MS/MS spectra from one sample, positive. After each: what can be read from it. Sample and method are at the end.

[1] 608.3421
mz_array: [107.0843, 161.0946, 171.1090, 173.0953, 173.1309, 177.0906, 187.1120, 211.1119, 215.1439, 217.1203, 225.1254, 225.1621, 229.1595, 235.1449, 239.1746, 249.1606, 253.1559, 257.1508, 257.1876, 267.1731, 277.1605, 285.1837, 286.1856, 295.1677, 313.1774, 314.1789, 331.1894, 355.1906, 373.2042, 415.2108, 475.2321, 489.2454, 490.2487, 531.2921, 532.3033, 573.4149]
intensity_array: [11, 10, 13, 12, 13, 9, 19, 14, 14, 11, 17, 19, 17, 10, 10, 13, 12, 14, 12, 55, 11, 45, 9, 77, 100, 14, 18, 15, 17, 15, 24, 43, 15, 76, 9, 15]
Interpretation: Ion C32H50NO10+, likely [M+NH4]+ of C32H46O10; structure open. Elutes at 9.3 min.
Peak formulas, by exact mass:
  531.2921: C30H43O8+ (loss of C2H7NO2)
  489.2454: C27H37O8+ (loss of C5H13NO2)
  475.2321: C26H35O8+ (loss of C6H15NO2)
  415.2108: C24H31O6+ (loss of C8H19NO4)
  355.1906: C22H27O4+
  331.1894: C20H27O4+
  313.1774: C20H25O3+
  295.1677: C20H23O2+
  285.1837: C19H25O2+
  277.1605: C20H21O+
  267.1731: C19H23O+
  257.1876: C18H25O+
  257.1508: C17H21O2+
  253.1559: C18H21O+
  249.1606: C19H21+
  235.1449: C18H19+
  229.1595: C16H21O+
  225.1621: C17H21+
  225.1254: C16H17O+
  217.1203: C14H17O2+
  215.1439: C15H19O+
  211.1119: C15H15O+
  187.1120: C13H15O+
  177.0906: C11H13O2+
  173.1309: C13H17+
  173.0953: C12H13O+
  161.0946: C11H13O+
  107.0843: C8H11+

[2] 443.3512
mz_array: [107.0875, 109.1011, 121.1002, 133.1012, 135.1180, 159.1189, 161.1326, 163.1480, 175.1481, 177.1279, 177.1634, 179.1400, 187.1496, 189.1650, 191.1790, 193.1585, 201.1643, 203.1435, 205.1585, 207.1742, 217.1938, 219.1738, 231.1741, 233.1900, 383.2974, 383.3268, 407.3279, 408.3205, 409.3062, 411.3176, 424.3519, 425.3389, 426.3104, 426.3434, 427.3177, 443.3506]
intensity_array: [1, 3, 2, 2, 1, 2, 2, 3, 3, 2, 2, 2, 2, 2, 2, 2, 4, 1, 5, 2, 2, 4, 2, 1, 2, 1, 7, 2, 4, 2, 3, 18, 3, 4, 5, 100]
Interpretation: Composition C29H47O3+; not identified further. Elutes at 9.3 min.
Peak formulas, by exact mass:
  443.3506: C29H47O3+ (precursor)
  427.3177: C28H43O3+ (loss of CH4)
  425.3389: C29H45O2+ (loss of H2O)
  409.3062: C28H41O2+ (loss of CH6O)
  407.3279: C29H43O+ (loss of 2 H2O)
  383.3268: C27H43O+ (loss of C2H4O2)
  383.2974: C26H39O2+ (loss of C3H8O)
  233.1900: C16H25O+
  231.1741: C16H23O+
  219.1738: C15H23O+
  217.1938: C16H25+
  207.1742: C14H23O+
  205.1585: C14H21O+
  203.1435: C14H19O+
  201.1643: C15H21+
  193.1585: C13H21O+
  187.1496: C14H19+
  177.1634: C13H21+
  177.1279: C12H17O+
  175.1481: C13H19+
  133.1012: C10H13+
  109.1011: C8H13+

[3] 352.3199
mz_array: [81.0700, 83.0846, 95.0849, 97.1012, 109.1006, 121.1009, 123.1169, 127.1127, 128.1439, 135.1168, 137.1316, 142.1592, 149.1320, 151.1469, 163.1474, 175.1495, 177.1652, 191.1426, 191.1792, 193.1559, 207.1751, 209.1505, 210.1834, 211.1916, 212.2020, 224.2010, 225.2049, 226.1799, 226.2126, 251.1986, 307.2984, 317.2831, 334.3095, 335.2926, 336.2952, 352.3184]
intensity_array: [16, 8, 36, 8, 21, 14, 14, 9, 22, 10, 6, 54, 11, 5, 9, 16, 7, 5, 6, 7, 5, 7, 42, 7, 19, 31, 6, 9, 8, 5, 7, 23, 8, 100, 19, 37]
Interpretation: Composition C22H42NO2+; not identified further. Elutes at 9.4 min.
Peak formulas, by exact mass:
  352.3184: C22H42NO2+ (precursor)
  335.2926: C22H39O2+ (loss of NH3)
  334.3095: C22H40NO+ (loss of H2O)
  317.2831: C22H37O+ (loss of H2O + NH3)
  307.2984: C21H39O+ (loss of CH3NO)
  251.1986: C16H27O2+ (loss of C6H15N)
  226.1799: C13H24NO2+ (loss of C9H18)
  224.2010: C14H26NO+ (loss of C8H16O)
  212.2020: C13H26NO+ (loss of C9H16O)
  210.1834: C13H24NO+ (loss of C9H18O)
  207.1751: C14H23O+ (loss of C8H19NO)
  191.1426: C13H19O+ (loss of C9H23NO)
  177.1652: C13H21+ (loss of C9H21NO2)
  175.1495: C13H19+ (loss of C9H23NO2)
  151.1469: C11H19+
  142.1592: C9H20N+
  137.1316: C10H17+
  128.1439: C8H18N+
  127.1127: C8H15O+
  109.1006: C8H13+
  97.1012: C7H13+
  95.0849: C7H11+
  83.0846: C6H11+
  81.0700: C6H9+

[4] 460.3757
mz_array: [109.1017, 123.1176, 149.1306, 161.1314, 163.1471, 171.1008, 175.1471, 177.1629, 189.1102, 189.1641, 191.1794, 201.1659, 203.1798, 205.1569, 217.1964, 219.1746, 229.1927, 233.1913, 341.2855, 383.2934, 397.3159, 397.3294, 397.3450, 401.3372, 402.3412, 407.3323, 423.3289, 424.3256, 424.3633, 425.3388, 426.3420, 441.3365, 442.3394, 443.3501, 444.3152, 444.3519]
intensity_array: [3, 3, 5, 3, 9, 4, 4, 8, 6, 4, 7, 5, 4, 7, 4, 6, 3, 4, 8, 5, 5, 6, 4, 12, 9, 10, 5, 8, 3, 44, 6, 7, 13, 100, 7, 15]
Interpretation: Ion C29H50NO3+, likely [M+NH4]+ of C29H46O3; structure open. Elutes at 9.4 min.
Peak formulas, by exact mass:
  443.3501: C29H47O3+ (loss of NH3)
  425.3388: C29H45O2+ (loss of H2O + NH3)
  407.3323: C29H43O+ (loss of 2 H2O + NH3)
  401.3372: C27H45O2+ (loss of C2H5NO)
  383.2934: C26H39O2+ (loss of C3H11NO)
  341.2855: C24H37O+ (loss of C5H13NO2)
  219.1746: C15H23O+
  205.1569: C14H21O+
  177.1629: C13H21+
  171.1008: C9H15O3+

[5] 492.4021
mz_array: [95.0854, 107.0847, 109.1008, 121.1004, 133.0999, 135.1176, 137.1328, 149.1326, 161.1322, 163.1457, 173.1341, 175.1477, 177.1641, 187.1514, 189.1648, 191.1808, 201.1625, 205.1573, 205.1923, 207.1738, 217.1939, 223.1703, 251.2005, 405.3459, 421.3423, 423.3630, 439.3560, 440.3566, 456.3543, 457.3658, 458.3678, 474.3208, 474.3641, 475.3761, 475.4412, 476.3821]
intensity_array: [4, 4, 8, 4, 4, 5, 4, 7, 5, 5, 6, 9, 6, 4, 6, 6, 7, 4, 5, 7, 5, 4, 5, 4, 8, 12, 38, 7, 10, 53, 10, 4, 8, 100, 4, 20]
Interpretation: Ion C30H54NO4+, likely [M+NH4]+ of C30H50O4; structure open. Elutes at 9.5 min.
Peak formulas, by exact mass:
  475.3761: C30H51O4+ (loss of NH3)
  457.3658: C30H49O3+ (loss of H2O + NH3)
  439.3560: C30H47O2+ (loss of 2 H2O + NH3)
  421.3423: C30H45O+ (loss of H9NO3)
  251.2005: C16H27O2+
  217.1939: C16H25+
  207.1738: C14H23O+
  205.1923: C15H25+
  201.1625: C15H21+
  177.1641: C13H21+
  175.1477: C13H19+
  173.1341: C13H17+
  133.0999: C10H13+
  109.1008: C8H13+
  107.0847: C8H11+
  95.0854: C7H11+

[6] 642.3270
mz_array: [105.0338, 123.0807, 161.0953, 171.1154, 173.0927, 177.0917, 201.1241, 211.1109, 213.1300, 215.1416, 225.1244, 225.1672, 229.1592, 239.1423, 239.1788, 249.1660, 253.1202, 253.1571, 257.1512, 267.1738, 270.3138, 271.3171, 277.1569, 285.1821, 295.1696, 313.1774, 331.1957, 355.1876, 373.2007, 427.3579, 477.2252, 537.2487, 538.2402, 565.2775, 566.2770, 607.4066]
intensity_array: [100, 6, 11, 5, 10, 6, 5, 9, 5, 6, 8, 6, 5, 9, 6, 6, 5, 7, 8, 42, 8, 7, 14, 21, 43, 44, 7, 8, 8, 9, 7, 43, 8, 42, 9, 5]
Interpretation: Ion C35H48NO10+, likely [M+NH4]+ of C35H44O10; structure open. Elutes at 9.5 min.
Peak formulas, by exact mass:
  566.2770: C32H40NO8+ (loss of C3H8O2)
  565.2775: C33H41O8+ (loss of C2H7NO2)
  538.2402: C30H36NO8+ (loss of C5H12O2)
  537.2487: C31H37O8+ (loss of C4H11NO2)
  477.2252: C29H33O6+ (loss of C6H15NO4)
  373.2007: C22H29O5+
  355.1876: C22H27O4+
  313.1774: C20H25O3+
  295.1696: C20H23O2+
  285.1821: C19H25O2+
  277.1569: C20H21O+
  267.1738: C19H23O+
  257.1512: C17H21O2+
  253.1571: C18H21O+
  253.1202: C17H17O2+
  249.1660: C19H21+
  239.1788: C18H23+
  239.1423: C17H19O+
  229.1592: C16H21O+
  225.1244: C16H17O+
  215.1416: C15H19O+
  211.1109: C15H15O+
  177.0917: C11H13O2+
  171.1154: C13H15+
  161.0953: C11H13O+
  123.0807: C8H11O+
  105.0338: C7H5O+

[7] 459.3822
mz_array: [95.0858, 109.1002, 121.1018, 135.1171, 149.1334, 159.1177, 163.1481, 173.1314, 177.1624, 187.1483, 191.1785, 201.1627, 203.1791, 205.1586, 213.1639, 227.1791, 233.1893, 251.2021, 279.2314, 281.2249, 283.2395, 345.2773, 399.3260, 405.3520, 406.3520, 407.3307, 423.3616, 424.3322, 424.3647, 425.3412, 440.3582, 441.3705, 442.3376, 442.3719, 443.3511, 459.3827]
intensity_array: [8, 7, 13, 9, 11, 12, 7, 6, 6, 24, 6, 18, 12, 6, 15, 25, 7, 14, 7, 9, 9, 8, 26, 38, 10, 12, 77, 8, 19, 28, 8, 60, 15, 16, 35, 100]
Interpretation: Ion C30H51O3+, likely [M+H]+ of C30H50O3; structure open. Elutes at 9.6 min.
Peak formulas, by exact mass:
  459.3827: C30H51O3+ (precursor)
  443.3511: C29H47O3+ (loss of CH4)
  441.3705: C30H49O2+ (loss of H2O)
  425.3412: C29H45O2+ (loss of CH6O)
  423.3616: C30H47O+ (loss of 2 H2O)
  407.3307: C29H43O+ (loss of CH8O2)
  405.3520: C30H45+ (loss of 3 H2O)
  399.3260: C27H43O2+ (loss of C3H8O)
  345.2773: C23H37O2+ (loss of C7H14O)
  283.2395: C21H31+ (loss of C9H20O3)
  279.2314: C18H31O2+ (loss of C12H20O)
  251.2021: C16H27O2+
  233.1893: C16H25O+
  227.1791: C17H23+
  213.1639: C16H21+
  205.1586: C14H21O+
  201.1627: C15H21+
  187.1483: C14H19+
  177.1624: C13H21+
  173.1314: C13H17+
  159.1177: C12H15+
  109.1002: C8H13+
  95.0858: C7H11+

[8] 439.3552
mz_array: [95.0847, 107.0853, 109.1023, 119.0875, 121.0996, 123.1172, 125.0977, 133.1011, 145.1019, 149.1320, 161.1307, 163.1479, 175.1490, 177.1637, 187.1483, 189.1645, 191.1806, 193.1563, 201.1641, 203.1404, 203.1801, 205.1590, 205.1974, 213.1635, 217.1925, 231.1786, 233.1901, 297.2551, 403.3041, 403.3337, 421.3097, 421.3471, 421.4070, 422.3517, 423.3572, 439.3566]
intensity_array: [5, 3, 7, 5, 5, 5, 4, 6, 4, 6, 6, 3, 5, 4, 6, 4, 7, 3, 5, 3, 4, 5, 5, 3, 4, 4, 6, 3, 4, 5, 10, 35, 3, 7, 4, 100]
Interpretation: Composition C30H47O2+; not identified further. Elutes at 9.6 min.
Peak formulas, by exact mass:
  439.3566: C30H47O2+ (precursor)
  421.3471: C30H45O+ (loss of H2O)
  403.3337: C30H43+ (loss of 2 H2O)
  297.2551: C22H33+ (loss of C8H14O2)
  233.1901: C16H25O+
  217.1925: C16H25+
  213.1635: C16H21+
  205.1590: C14H21O+
  203.1404: C14H19O+
  201.1641: C15H21+
  193.1563: C13H21O+
  187.1483: C14H19+
  177.1637: C13H21+
  175.1490: C13H19+
  145.1019: C11H13+
  133.1011: C10H13+
  125.0977: C8H13O+
  109.1023: C8H13+
  107.0853: C8H11+
  95.0847: C7H11+

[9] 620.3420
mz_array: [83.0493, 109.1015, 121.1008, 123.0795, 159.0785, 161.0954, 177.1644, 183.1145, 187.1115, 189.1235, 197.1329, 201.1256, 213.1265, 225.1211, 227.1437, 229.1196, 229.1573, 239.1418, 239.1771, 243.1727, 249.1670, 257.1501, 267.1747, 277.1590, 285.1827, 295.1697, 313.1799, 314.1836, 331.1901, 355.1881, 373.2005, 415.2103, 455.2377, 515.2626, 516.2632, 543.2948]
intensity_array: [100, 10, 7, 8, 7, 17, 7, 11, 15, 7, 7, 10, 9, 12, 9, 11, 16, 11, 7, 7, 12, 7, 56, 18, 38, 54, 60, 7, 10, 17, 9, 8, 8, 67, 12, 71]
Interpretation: Ion C33H50NO10+, likely [M+NH4]+ of C33H46O10; structure open. Elutes at 9.7 min.
Peak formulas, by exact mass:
  543.2948: C31H43O8+ (loss of C2H7NO2)
  515.2626: C29H39O8+ (loss of C4H11NO2)
  455.2377: C27H35O6+ (loss of C6H15NO4)
  415.2103: C24H31O6+
  373.2005: C22H29O5+
  355.1881: C22H27O4+
  331.1901: C20H27O4+
  313.1799: C20H25O3+
  295.1697: C20H23O2+
  285.1827: C19H25O2+
  277.1590: C20H21O+
  267.1747: C19H23O+
  257.1501: C17H21O2+
  249.1670: C12H25O5+
  243.1727: C17H23O+
  239.1771: C18H23+
  239.1418: C17H19O+
  229.1573: C16H21O+
  229.1196: C15H17O2+
  227.1437: C16H19O+
  213.1265: C15H17O+
  201.1256: C14H17O+
  197.1329: C15H17+
  187.1115: C13H15O+
  183.1145: C14H15+
  177.1644: C13H21+
  161.0954: C11H13O+
  159.0785: C11H11O+
  123.0795: C8H11O+
  109.1015: C8H13+
  83.0493: C5H7O+

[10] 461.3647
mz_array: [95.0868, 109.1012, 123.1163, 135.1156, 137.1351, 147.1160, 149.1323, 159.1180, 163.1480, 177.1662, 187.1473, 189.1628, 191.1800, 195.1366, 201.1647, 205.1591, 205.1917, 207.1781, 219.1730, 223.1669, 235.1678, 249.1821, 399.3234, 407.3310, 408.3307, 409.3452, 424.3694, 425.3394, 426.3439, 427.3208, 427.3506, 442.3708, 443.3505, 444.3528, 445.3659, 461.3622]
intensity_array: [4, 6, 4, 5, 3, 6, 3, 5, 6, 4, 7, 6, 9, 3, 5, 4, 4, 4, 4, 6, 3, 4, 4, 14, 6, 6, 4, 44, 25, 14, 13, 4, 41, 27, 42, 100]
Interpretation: Ion formula probably C29H49O4+. Elutes at 9.7 min.
Peak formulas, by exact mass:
  461.3622: C29H49O4+ (precursor)
  443.3505: C29H47O3+ (loss of H2O)
  427.3208: C28H43O3+ (loss of CH6O)
  425.3394: C29H45O2+ (loss of 2 H2O)
  407.3310: C29H43O+ (loss of 3 H2O)
  399.3234: C27H43O2+ (loss of C2H6O2)
  249.1821: C16H25O2+
  235.1678: C15H23O2+
  223.1669: C14H23O2+
  219.1730: C15H23O+
  205.1591: C14H21O+
  201.1647: C15H21+
  195.1366: C12H19O2+
  187.1473: C14H19+
  159.1180: C12H15+
  147.1160: C11H15+
  109.1012: C8H13+
  95.0868: C7H11+

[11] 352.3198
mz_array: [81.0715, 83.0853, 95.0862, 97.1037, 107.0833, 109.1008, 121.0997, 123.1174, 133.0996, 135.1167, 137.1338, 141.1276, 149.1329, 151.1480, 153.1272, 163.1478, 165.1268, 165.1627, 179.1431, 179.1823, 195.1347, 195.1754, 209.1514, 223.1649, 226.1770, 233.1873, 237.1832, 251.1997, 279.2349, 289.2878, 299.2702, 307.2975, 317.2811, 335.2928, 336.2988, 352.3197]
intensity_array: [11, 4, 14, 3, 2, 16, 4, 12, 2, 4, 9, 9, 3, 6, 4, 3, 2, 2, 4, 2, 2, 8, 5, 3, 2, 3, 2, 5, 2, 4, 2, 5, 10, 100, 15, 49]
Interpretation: Composition C22H42NO2+; not identified further. Elutes at 9.8 min.
Peak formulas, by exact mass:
  352.3197: C22H42NO2+ (precursor)
  335.2928: C22H39O2+ (loss of NH3)
  317.2811: C22H37O+ (loss of H2O + NH3)
  307.2975: C21H39O+ (loss of CH3NO)
  289.2878: C21H37+ (loss of CH5NO2)
  251.1997: C16H27O2+ (loss of C6H15N)
  209.1514: C13H21O2+ (loss of C9H21N)
  195.1754: C13H23O+ (loss of C9H19NO)
  179.1431: C12H19O+ (loss of C10H23NO)
  153.1272: C10H17O+ (loss of C12H25NO)
  151.1480: C11H19+
  141.1276: C9H17O+
  137.1338: C10H17+
  109.1008: C8H13+
  95.0862: C7H11+
  81.0715: C6H9+

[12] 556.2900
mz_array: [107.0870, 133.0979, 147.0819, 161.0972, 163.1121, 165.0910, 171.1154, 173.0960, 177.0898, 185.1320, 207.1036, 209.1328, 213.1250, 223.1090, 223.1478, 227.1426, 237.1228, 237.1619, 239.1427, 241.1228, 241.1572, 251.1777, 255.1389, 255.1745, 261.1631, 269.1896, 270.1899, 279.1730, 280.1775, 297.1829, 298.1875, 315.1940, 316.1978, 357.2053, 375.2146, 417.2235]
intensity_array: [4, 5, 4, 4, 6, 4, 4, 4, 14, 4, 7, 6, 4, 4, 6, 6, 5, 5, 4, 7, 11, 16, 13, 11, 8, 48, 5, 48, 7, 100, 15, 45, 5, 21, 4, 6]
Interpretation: Ion C31H42NO8+, likely [M+NH4]+ of C31H38O8; structure open. Elutes at 9.8 min.
Peak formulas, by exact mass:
  417.2235: C24H33O6+ (loss of C7H9NO2)
  357.2053: C22H29O4+ (loss of C9H13NO4)
  315.1940: C20H27O3+
  297.1829: C20H25O2+
  279.1730: C20H23O+
  269.1896: C19H25O+
  261.1631: C20H21+
  255.1745: C18H23O+
  255.1389: C17H19O2+
  251.1777: C19H23+
  241.1572: C17H21O+
  241.1228: C16H17O2+
  237.1619: C18H21+
  227.1426: C16H19O+
  223.1478: C17H19+
  213.1250: C15H17O+
  209.1328: C16H17+
  177.0898: C11H13O2+
  173.0960: C12H13O+
  171.1154: C13H15+
  163.1121: C11H15O+
  161.0972: C11H13O+

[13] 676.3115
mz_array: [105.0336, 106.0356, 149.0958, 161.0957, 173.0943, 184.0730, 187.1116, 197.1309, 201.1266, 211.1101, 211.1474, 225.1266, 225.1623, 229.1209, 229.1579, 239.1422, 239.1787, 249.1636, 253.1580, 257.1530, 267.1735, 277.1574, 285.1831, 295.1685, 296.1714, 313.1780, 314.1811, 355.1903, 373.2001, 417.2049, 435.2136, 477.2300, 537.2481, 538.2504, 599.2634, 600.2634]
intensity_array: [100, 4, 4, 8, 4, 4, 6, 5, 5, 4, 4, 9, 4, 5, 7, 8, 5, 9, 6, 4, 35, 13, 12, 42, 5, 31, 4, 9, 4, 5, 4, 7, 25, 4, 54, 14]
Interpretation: Ion C38H46NO10+, likely [M+NH4]+ of C38H42O10; structure open. Elutes at 9.9 min.
Peak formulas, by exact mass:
  600.2634: C35H38NO8+ (loss of C3H8O2)
  599.2634: C36H39O8+ (loss of C2H7NO2)
  537.2481: C31H37O8+ (loss of C7H9NO2)
  477.2300: C29H33O6+ (loss of C9H13NO4)
  417.2049: C27H29O4+
  355.1903: C22H27O4+
  313.1780: C20H25O3+
  295.1685: C20H23O2+
  285.1831: C19H25O2+
  277.1574: C20H21O+
  267.1735: C19H23O+
  257.1530: C17H21O2+
  253.1580: C18H21O+
  249.1636: C19H21+
  239.1787: C18H23+
  239.1422: C17H19O+
  229.1579: C16H21O+
  229.1209: C15H17O2+
  225.1266: C16H17O+
  211.1474: C16H19+
  211.1101: C15H15O+
  201.1266: C14H17O+
  197.1309: C15H17+
  187.1116: C13H15O+
  161.0957: C11H13O+
  105.0336: C7H5O+

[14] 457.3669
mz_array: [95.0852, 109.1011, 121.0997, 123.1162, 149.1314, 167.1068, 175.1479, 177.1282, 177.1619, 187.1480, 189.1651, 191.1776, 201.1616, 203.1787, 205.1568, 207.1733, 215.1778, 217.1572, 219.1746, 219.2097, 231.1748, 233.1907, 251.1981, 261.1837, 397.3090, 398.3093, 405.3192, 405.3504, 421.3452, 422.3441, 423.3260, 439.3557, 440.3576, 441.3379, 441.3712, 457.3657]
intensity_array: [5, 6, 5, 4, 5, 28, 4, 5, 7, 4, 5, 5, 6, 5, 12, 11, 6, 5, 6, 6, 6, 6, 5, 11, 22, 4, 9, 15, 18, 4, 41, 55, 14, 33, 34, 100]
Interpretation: Composition C30H49O3+; not identified further. Elutes at 9.9 min.
Peak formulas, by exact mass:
  457.3657: C30H49O3+ (precursor)
  441.3379: C29H45O3+ (loss of CH4)
  439.3557: C30H47O2+ (loss of H2O)
  423.3260: C29H43O2+ (loss of CH6O)
  421.3452: C30H45O+ (loss of 2 H2O)
  405.3192: C29H41O+ (loss of CH8O2)
  397.3090: C27H41O2+ (loss of C3H8O)
  261.1837: C17H25O2+ (loss of C13H24O)
  251.1981: C16H27O2+
  233.1907: C16H25O+
  231.1748: C16H23O+
  219.2097: C16H27+
  219.1746: C15H23O+
  217.1572: C15H21O+
  215.1778: C16H23+
  207.1733: C14H23O+
  205.1568: C14H21O+
  201.1616: C15H21+
  187.1480: C14H19+
  177.1619: C13H21+
  177.1282: C12H17O+
  175.1479: C13H19+
  167.1068: C10H15O2+
  109.1011: C8H13+
  95.0852: C7H11+

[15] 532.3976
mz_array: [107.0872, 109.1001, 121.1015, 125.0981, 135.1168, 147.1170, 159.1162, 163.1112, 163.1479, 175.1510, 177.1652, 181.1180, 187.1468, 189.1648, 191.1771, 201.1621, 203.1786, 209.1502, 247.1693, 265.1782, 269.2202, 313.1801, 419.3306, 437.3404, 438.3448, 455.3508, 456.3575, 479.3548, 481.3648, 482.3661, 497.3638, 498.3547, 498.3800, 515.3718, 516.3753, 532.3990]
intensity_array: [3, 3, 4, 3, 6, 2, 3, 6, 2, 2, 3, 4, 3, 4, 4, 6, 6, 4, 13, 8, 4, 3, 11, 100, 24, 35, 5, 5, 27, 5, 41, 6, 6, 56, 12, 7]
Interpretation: Ion C32H54NO5+, likely [M+NH4]+ of C32H50O5; structure open. Elutes at 9.9 min.
Peak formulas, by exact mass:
  532.3990: C32H54NO5+ (precursor)
  515.3718: C32H51O5+ (loss of NH3)
  498.3547: C31H48NO4+ (loss of CH6O)
  497.3638: C32H49O4+ (loss of H2O + NH3)
  479.3548: C32H47O3+ (loss of 2 H2O + NH3)
  455.3508: C30H47O3+ (loss of C2H7NO2)
  437.3404: C30H45O2+ (loss of C2H9NO3)
  419.3306: C30H43O+ (loss of C2H11NO4)
  265.1782: C16H25O3+
  247.1693: C16H23O2+
  201.1621: C15H21+
  163.1112: C11H15O+

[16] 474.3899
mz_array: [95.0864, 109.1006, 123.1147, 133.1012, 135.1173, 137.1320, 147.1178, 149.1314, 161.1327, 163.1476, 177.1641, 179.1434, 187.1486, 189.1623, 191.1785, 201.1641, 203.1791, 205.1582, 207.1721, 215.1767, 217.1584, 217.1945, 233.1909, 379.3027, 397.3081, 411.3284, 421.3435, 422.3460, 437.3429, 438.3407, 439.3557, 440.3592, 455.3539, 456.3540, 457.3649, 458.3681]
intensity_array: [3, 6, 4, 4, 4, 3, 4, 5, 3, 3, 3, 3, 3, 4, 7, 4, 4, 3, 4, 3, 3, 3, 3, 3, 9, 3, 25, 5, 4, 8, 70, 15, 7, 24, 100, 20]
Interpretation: Composition C30H52NO3+; not identified further. Elutes at 10.0 min.
Peak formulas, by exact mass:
  457.3649: C30H49O3+ (loss of NH3)
  439.3557: C30H47O2+ (loss of H2O + NH3)
  421.3435: C30H45O+ (loss of 2 H2O + NH3)
  397.3081: C27H41O2+ (loss of C3H11NO)
  133.1012: C10H13+
  109.1006: C8H13+

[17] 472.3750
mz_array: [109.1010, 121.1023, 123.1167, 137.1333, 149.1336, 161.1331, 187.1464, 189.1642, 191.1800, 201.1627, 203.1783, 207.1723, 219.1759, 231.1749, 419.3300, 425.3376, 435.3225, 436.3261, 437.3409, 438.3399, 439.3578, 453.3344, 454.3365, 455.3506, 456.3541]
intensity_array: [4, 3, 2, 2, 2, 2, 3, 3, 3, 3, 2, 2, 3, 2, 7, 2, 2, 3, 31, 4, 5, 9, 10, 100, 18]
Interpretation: Ion C30H50NO3+, likely [M+NH4]+ of C30H46O3; structure open. Elutes at 10.0 min.
Peak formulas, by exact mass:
  455.3506: C30H47O3+ (loss of NH3)
  438.3399: C29H44NO2+ (loss of CH6O)
  437.3409: C30H45O2+ (loss of H2O + NH3)
  419.3300: C30H43O+ (loss of 2 H2O + NH3)

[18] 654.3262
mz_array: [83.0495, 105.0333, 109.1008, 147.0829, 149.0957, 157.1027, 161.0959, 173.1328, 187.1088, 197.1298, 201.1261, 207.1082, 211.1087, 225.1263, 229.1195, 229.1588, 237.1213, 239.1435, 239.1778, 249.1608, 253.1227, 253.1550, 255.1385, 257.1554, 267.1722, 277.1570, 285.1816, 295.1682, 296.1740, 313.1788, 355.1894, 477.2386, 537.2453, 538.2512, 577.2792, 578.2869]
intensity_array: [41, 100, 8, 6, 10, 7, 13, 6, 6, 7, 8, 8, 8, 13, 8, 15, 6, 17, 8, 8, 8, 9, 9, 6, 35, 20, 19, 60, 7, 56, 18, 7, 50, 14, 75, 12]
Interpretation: Ion C36H48NO10+, likely [M+NH4]+ of C36H44O10; structure open. Class: Prenol lipids. Elutes at 10.0 min.
Peak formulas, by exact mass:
  577.2792: C34H41O8+ (loss of C2H7NO2)
  537.2453: C31H37O8+ (loss of C5H11NO2)
  477.2386: C33H33O3+ (loss of C3H15NO7)
  355.1894: C22H27O4+
  313.1788: C20H25O3+
  295.1682: C20H23O2+
  285.1816: C19H25O2+
  277.1570: C20H21O+
  267.1722: C19H23O+
  257.1554: C17H21O2+
  255.1385: C17H19O2+
  253.1227: C17H17O2+
  249.1608: C19H21+
  239.1778: C18H23+
  239.1435: C17H19O+
  229.1588: C16H21O+
  229.1195: C15H17O2+
  225.1263: C16H17O+
  201.1261: C14H17O+
  197.1298: C15H17+
  173.1328: C13H17+
  161.0959: C11H13O+
  157.1027: C12H13+
  149.0957: C10H13O+
  109.1008: C8H13+
  105.0333: C7H5O+
  83.0495: C5H7O+

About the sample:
Source given for the study: eudicotyledons
MS platform: Maxis II q-TOF
Preparation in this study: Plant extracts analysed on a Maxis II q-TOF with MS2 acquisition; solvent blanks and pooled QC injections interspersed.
Project: Various plant parts
Repository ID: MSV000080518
